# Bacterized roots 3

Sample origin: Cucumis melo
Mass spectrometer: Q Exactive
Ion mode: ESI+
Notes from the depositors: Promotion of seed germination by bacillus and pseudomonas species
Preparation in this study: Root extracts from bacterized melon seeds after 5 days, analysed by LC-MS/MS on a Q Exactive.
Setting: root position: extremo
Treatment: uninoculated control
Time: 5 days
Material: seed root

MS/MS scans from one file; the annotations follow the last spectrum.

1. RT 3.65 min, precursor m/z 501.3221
483.311=0.23 (C30H43O5+ (loss of H2O))
465.301=0.13 (C30H41O4+ (loss of 2 H2O))
423.290=0.04
343.191=0.04
189.128=0.11 (C13H17O+)
187.112=0.05 (C13H15O+)
185.117=0.07 (C10H17O3+)
175.112=0.07 (C12H15O+)
173.133=0.04 (C13H17+)
171.117=0.06 (C13H15+)
167.107=0.25 (C10H15O2+)
163.112=0.07 (C11H15O+)
159.117=0.07 (C12H15+)
149.096=0.15 (C10H13O+)
147.117=0.08
145.101=0.05
141.091=0.07 (C8H13O2+)
139.112=0.05 (C9H15O+)
135.081=0.05 (C9H11O+)
133.101=0.04 (C10H13+)
123.081=0.16 (C8H11O+)
121.101=0.07 (C9H13+)
113.096=1.00 (C7H13O+)
111.044=0.07 (C6H7O2+)
109.065=0.05 (C7H9O+)
107.086=0.09 (C8H11+)
97.101=0.05
95.086=0.33 (C7H11+)
83.049=0.05
81.070=0.06
2. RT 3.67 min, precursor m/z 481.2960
481.296=1.00 (precursor)
463.287=0.21
421.275=0.11 (C28H37O3+ (loss of C2H4O2))
325.216=0.08 (C22H29O2+)
319.188=0.07
263.180=0.08 (C20H23+)
241.160=0.09 (C17H21O+)
189.128=0.25 (C13H17O+)
187.112=0.14 (C13H15O+)
179.107=0.07 (C11H15O2+)
177.128=0.07 (C12H17O+)
175.112=0.13 (C12H15O+)
171.117=0.12 (C13H15+)
165.091=0.09 (C10H13O2+)
161.133=0.09 (C12H17+)
161.096=0.10 (C11H13O+)
159.117=0.14 (C12H15+)
157.102=0.10 (C12H13+)
149.096=0.10 (C10H13O+)
147.117=0.21 (C11H15+)
145.101=0.14 (C11H13+)
139.075=0.25 (C8H11O2+)
137.096=0.13 (C9H13O+)
135.081=0.09 (C9H11O+)
133.101=0.12 (C10H13+)
123.080=0.24 (C8H11O+)
121.101=0.08 (C9H13+)
119.086=0.09 (C9H11+)
111.081=0.17 (C7H11O+)
109.101=0.07 (C8H13+)
107.086=0.14 (C8H11+)
105.070=0.17 (C8H9+)
97.065=0.23 (C6H9O+)
95.086=0.06 (C7H11+)
95.049=0.64 (C6H7O+)
83.049=0.08 (C5H7O+)
3. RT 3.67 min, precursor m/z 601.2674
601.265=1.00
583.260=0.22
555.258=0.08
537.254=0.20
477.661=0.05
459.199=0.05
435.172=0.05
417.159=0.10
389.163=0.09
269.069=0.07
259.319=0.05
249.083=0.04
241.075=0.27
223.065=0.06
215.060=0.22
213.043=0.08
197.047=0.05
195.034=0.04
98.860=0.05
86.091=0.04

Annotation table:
1 (501.3221): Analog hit: Cucurbitacin IIb | CC(C)(O)CCC(=O)C(C)(O)C1C(O)CC2(C)C3CC=C4C(CC(O)C(O)C4(C)C)C3(C)C(=O)CC12C | [M+H-H2O]+ | delta -2.0157 | -H2. (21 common, 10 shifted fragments) That gives C30H45O6+. The scaffold is a hypothesis.
2 (481.2960): The ion is C30H41O5+. Class: Steroids and steroid derivatives. May be an in-source fragment. Confidence 1.00.
3 (601.2674): Unassigned.
